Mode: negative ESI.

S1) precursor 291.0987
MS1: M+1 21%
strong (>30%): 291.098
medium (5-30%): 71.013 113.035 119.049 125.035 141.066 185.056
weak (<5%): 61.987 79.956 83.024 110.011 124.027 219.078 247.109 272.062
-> Composition C14H15N2O5-; not identified further. Likely class: Carboxylic acids and derivatives. RT 1.9 min. Collision energy 57.
Peaks: 71.013 C3H3O2-; 83.024 C3H3N2O-; 113.035 C4H5N2O2-; 119.049 C8H7O-; 125.035 C5H5N2O2-; 141.066 C6H9N2O2-; 185.056 C7H9N2O4-; 219.078 C11H11N2O3-; 247.109 C13H15N2O3-; 291.098 C14H15N2O5- (precursor)

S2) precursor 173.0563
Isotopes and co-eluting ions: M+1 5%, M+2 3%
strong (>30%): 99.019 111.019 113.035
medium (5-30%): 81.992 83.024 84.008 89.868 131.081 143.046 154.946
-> Composition C6H9N2O4-; not identified further. RT 2.1 min. Collision energy 57.
Peaks: 81.992 C3NO2-; 83.024 C3H3N2O-; 84.008 C3H2NO2-; 99.019 C3H3N2O2-; 111.019 C4H3N2O2-; 113.035 C4H5N2O2-; 143.046 C5H7N2O3-

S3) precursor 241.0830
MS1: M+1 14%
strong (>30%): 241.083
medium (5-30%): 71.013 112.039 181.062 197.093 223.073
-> Ion formula probably C10H13N2O5-. RT 2.0 min. Collision energy 57.
Peaks: 71.013 C3H3O2-; 112.039 C5H6NO2-; 181.062 C8H9N2O3-; 197.093 C9H13N2O3-; 223.073 C10H11N2O4-; 241.083 C10H13N2O5- (precursor)

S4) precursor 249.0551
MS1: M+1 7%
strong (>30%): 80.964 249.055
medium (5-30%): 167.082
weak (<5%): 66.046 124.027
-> Ion C8H13N2O5S-, likely [M-H]- of C8H14N2O5S; structure open. RT 1.8 min. Collision energy 57.
Peaks: 80.964 HO3S-; 167.082 C8H11N2O2-; 249.055 C8H13N2O5S- (precursor)
Ranked candidates for C8H14N2O5S [M-H]-: CC(C)C1NC(=O)C(CS(=O)(=O)O)NC1=O (in silico): 16%; other: 84%

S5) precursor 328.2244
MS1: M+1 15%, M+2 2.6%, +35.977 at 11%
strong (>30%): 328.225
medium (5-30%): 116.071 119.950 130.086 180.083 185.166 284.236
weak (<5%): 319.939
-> Ion C16H30N3O4-, likely [M-H]- of C16H31N3O4; structure open. RT 2.1 min. Collision energy 57.
Peaks: 116.071 C5H10NO2-; 130.086 C6H12NO2-; 185.166 C10H21N2O-; 328.225 C16H30N3O4- (precursor)
Ranked candidates for C16H31N3O4 [M-H]-: Val-Ile-Val, CCC(C)C(NC(=O)C(N)C(C)C)C(=O)NC(C(=O)O)C(C)C: 4%; Val-Val-Ile, CCC(C)C(NC(=O)C(NC(=O)C(N)C(C)C)C(C)C)C(=O)O: 3%; Val-Leu-Val, CC(C)CC(NC(=O)C(N)C(C)C)C(=O)NC(C(=O)O)C(C)C: 3%; other: 90%

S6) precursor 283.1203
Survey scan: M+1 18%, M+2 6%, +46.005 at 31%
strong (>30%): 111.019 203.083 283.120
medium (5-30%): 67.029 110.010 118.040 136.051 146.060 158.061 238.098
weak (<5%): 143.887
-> Composition C15H15N4O2-; not identified further. Likely class: Carboxylic acids and derivatives. RT 2.1 min. Collision energy 57.
Peaks: 67.029 C3H3N2-; 111.019 C4H3N2O2-; 118.040 C6H4N3-; 136.051 C6H6N3O-; 146.060 C9H8NO-; 158.061 C10H8NO-; 203.083 C11H11N2O2-; 238.098 C14H12N3O-; 283.120 C15H15N4O2- (precursor)

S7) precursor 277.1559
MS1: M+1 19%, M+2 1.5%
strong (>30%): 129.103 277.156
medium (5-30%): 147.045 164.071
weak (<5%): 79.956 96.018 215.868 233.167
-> Composition C15H21N2O3-; not identified further. RT 2.1 min. Collision energy 57.
Peaks: 129.103 C6H13N2O-; 147.045 C9H7O2-; 164.071 C9H10NO2-; 233.167 C14H21N2O-; 277.156 C15H21N2O3- (precursor)

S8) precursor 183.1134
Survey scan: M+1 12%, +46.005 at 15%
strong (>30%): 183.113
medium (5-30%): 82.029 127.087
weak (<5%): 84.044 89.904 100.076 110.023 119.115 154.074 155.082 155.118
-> Composition C9H15N2O2-; not identified further. Likely class: Carboxylic acids and derivatives. Possibly formed in the source. RT 1.9 min. Collision energy 57.
Peaks: 82.029 C4H4NO-; 84.044 C4H6NO-; 100.076 C5H10NO-; 110.023 C5H4NO2-; 127.087 C6H11N2O-; 155.082 C7H11N2O2-; 155.118 C8H15N2O-; 183.113 C9H15N2O2- (precursor)

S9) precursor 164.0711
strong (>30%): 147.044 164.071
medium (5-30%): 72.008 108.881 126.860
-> Ion C9H10NO2-, likely [M-H]- of C9H11NO2; structure open. RT 1.8 min. Collision energy 57.
Peaks: 72.008 C2H2NO2-; 147.044 C9H7O2-; 164.071 C9H10NO2- (precursor)
Ranked candidates for C9H11NO2 [M-H]-: Phenylalanine, NC(Cc1ccccc1)C(=O)O: 41%; other: 59%

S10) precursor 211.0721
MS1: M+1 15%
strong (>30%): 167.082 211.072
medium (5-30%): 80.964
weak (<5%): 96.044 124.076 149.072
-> Ion C9H11N2O4-, likely [M-H]- of C9H12N2O4; structure open. RT 1.8 min. Collision energy 57.
Peaks: 149.072 C8H9N2O-; 167.082 C8H11N2O2-; 211.072 C9H11N2O4- (precursor)

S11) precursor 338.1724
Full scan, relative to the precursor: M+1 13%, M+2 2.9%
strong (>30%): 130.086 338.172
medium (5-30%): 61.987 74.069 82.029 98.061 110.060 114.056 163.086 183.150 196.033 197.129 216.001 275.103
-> Composition C16H24N3O5-; not identified further. RT 1.9 min. Collision energy 57.
Peaks: 82.029 C4H4NO-; 98.061 C5H8NO-; 110.060 C6H8NO-; 114.056 C5H8NO2-; 130.086 C6H12NO2-; 163.086 C9H11N2O-; 183.150 C10H19N2O-; 196.033 C7H6N3O4-; 197.129 C10H17N2O2-; 275.103 C14H15N2O4-; 338.172 C16H24N3O5- (precursor)

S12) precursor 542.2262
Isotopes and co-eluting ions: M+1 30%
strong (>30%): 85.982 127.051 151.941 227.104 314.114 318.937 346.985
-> No confident match or formula. RT 1.9 min. Collision energy 57.

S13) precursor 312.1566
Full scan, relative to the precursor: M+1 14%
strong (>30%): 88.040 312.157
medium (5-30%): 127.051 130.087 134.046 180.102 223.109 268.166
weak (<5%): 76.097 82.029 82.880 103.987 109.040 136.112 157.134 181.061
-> Composition C14H22N3O5-; not identified further. RT 1.9 min. Collision energy 57.
Peaks: 82.029 C4H4NO-; 88.040 C3H6NO2-; 109.040 C5H5N2O-; 127.051 C5H7N2O2-; 130.087 C6H12NO2-; 134.046 C4H8NO4-; 136.112 C9H14N-; 157.134 C8H17N2O-; 180.102 C10H14NO2-; 181.061 C8H9N2O3-; 223.109 C11H15N2O3-; 268.166 C13H22N3O3-; 312.157 C14H22N3O5- (precursor)

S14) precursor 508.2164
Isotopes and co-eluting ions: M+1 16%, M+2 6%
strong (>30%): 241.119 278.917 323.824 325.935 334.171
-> Unknown. RT 1.8 min. Collision energy 57.

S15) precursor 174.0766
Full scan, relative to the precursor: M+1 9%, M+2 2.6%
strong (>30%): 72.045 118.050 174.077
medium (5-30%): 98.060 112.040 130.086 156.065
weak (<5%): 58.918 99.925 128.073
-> Composition C7H12NO4-; not identified further. Likely class: Carboxylic acids and derivatives. RT 2.0 min. Collision energy 57.
Peaks: 72.045 C3H6NO-; 98.060 C5H8NO-; 112.040 C5H6NO2-; 118.050 C4H8NO3-; 130.086 C6H12NO2-; 156.065 C7H10NO3-; 174.077 C7H12NO4- (precursor)

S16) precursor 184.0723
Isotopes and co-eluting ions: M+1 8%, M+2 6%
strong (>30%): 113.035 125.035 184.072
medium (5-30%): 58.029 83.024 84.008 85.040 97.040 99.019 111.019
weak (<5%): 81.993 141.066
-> Composition C7H10N3O3-; not identified further. RT 2.1 min. Collision energy 57.
Peaks: 58.029 C2H4NO-; 81.993 C3NO2-; 83.024 C3H3N2O-; 84.008 C3H2NO2-; 85.040 C3H5N2O-; 97.040 C4H5N2O-; 99.019 C3H3N2O2-; 111.019 C4H3N2O2-; 113.035 C4H5N2O2-; 125.035 C5H5N2O2-; 141.066 C6H9N2O2-; 184.072 C7H10N3O3- (precursor)

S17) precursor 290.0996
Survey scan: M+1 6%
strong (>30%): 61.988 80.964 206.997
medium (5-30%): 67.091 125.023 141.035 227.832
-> Unknown. RT 2.0 min. Collision energy 57.

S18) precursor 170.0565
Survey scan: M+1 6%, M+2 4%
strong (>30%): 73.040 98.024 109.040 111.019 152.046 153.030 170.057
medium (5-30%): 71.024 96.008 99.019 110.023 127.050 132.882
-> Composition C6H8N3O3-; not identified further. Likely class: Carboxylic acids and derivatives. RT 2.0 min. Collision energy 57.
Peaks: 71.024 C2H3N2O-; 73.040 C2H5N2O-; 96.008 C4H2NO2-; 98.024 C4H4NO2-; 99.019 C3H3N2O2-; 109.040 C5H5N2O-; 110.023 C5H4NO2-; 111.019 C4H3N2O2-; 127.050 C5H7N2O2-; 152.046 C6H6N3O2-; 153.030 C6H5N2O3-; 170.057 C6H8N3O3- (precursor)

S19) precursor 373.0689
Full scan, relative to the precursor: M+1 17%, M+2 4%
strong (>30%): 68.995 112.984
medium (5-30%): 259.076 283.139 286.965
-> Composition C12H16F3N2O6S-; not identified further. Likely class: Carboxylic acids and derivatives. Another ion of the same compound would help confirm this. RT 2.1 min. Collision energy 57.
Peaks: 68.995 CF3-

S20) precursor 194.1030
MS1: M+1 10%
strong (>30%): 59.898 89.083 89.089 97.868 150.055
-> Not annotated. RT 1.8 min. Collision energy 57.

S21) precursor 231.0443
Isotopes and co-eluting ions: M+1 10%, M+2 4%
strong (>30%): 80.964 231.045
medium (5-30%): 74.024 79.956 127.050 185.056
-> Ion C8H11N2O4S-, likely [M-H]- of C8H12N2O4S; structure open. RT 1.9 min. Collision energy 57.
Peaks: 74.024 C2H4NO2-; 80.964 HO3S-; 127.050 C5H7N2O2-; 185.056 C7H9N2O4-; 231.045 C8H11N2O4S- (precursor)

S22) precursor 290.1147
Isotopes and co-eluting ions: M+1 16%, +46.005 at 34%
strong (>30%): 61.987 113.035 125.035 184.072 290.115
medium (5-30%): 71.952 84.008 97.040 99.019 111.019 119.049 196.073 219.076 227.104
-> Composition C14H16N3O4-; not identified further. Likely class: Carboxylic acids and derivatives. RT 1.9 min. Collision energy 57.
Peaks: 84.008 C3H2NO2-; 97.040 C4H5N2O-; 99.019 C3H3N2O2-; 111.019 C4H3N2O2-; 113.035 C4H5N2O2-; 119.049 C8H7O-; 125.035 C5H5N2O2-; 184.072 C7H10N3O3-; 219.076 C11H11N2O3-; 290.115 C14H16N3O4- (precursor)

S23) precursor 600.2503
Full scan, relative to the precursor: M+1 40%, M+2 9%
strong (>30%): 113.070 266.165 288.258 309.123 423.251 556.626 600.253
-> No annotation. RT 1.8 min. Collision energy 57.

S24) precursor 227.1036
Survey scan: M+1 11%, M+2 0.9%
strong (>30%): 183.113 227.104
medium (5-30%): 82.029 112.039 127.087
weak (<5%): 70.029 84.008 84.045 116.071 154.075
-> Composition C10H15N2O4-; not identified further. Likely class: Carboxylic acids and derivatives. RT 1.9 min. Collision energy 57.
Peaks: 70.029 C3H4NO-; 82.029 C4H4NO-; 84.045 C4H6NO-; 112.039 C5H6NO2-; 116.071 C5H10NO2-; 127.087 C6H11N2O-; 183.113 C9H15N2O2-; 227.104 C10H15N2O4- (precursor)

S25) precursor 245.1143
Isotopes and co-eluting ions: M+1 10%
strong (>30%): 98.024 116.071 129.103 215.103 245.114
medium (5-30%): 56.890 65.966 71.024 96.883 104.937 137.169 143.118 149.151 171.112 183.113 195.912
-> Ion C10H17N2O5-, likely [M-H]- of C10H18N2O5; structure open. RT 2.1 min. Collision energy 57.
Peaks: 71.024 C2H3N2O-; 98.024 C4H4NO2-; 116.071 C5H10NO2-; 129.103 C6H13N2O-; 143.118 C7H15N2O-; 171.112 C8H15N2O2-; 183.113 C9H15N2O2-; 215.103 C9H15N2O4-; 245.114 C10H17N2O5- (precursor)
Ranked candidates for C10H18N2O5 [M-H]-: CC(=O)NC(CO)C(=O)NC(C(=O)O)C(C)C (in silico): 17%; other: 83%

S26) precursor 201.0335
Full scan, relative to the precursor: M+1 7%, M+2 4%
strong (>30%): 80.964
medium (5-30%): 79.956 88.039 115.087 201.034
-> Ion C7H9N2O3S-, likely [M-H]- of C7H10N2O3S; structure open. RT 1.9 min. Collision energy 57.
Peaks: 80.964 HO3S-; 88.039 C3H6NO2-; 201.034 C7H9N2O3S- (precursor)
Ranked candidates for C7H10N2O3S [M-H]-: (4-aminoanilino)methanesulfonic acid, Nc1ccc(NCS(=O)(=O)O)cc1: 14%; (2,5-diaminophenyl)methanesulfonic acid, Nc1ccc(N)c(CS(=O)(=O)O)c1: 7%; other: 79%

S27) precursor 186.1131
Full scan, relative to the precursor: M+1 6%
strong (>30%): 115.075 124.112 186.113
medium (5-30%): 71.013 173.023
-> Ion C9H16NO3-, likely [M-H]- of C9H17NO3; structure open. Likely class: Carboxylic acids and derivatives. RT 1.8 min. Collision energy 57.
Peaks: 71.013 C3H3O2-; 115.075 C6H11O2-; 124.112 C8H14N-; 186.113 C9H16NO3- (precursor)
Ranked candidates for C9H17NO3 [M-H]-: 4-methyl-2-(2-oxopropylamino)pentanoic acid, CC(=O)CNC(CC(C)C)C(=O)O: 50%; 3-methyl-2-(2-oxopropylamino)pentanoic acid, CCC(C)C(NCC(C)=O)C(=O)O: 5%; other: 45%

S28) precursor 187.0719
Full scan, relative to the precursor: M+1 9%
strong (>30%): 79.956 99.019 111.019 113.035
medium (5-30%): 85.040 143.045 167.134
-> Composition C7H11N2O4-; not identified further. RT 1.8 min. Collision energy 57.
Peaks: 85.040 C3H5N2O-; 99.019 C3H3N2O2-; 111.019 C4H3N2O2-; 113.035 C4H5N2O2-; 143.045 C5H7N2O3-

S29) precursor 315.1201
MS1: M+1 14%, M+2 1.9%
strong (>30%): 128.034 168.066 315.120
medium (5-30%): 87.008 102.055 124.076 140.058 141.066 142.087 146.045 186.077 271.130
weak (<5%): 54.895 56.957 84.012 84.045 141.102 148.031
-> Composition C13H19N2O7-; not identified further. Likely class: Carboxylic acids and derivatives. RT 2.1 min. Collision energy 57.
Peaks: 84.045 C4H6NO-; 87.008 C3H3O3-; 102.055 C4H8NO2-; 124.076 C7H10NO-; 128.034 C5H6NO3-; 141.066 C6H9N2O2-; 141.102 C7H13N2O-; 142.087 C7H12NO2-; 146.045 C5H8NO4-; 168.066 C8H10NO3-; 186.077 C8H12NO4-; 271.130 C12H19N2O5-; 315.120 C13H19N2O7- (precursor)

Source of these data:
MS platform: Thermo Q Exactive HF hybrid Orbitrap
Medium: Brain Heart Infusion
Dose: 20 µM
Run type: medium control
Material: bacterial growth medium
Treatment: Mosapridecitrate
Run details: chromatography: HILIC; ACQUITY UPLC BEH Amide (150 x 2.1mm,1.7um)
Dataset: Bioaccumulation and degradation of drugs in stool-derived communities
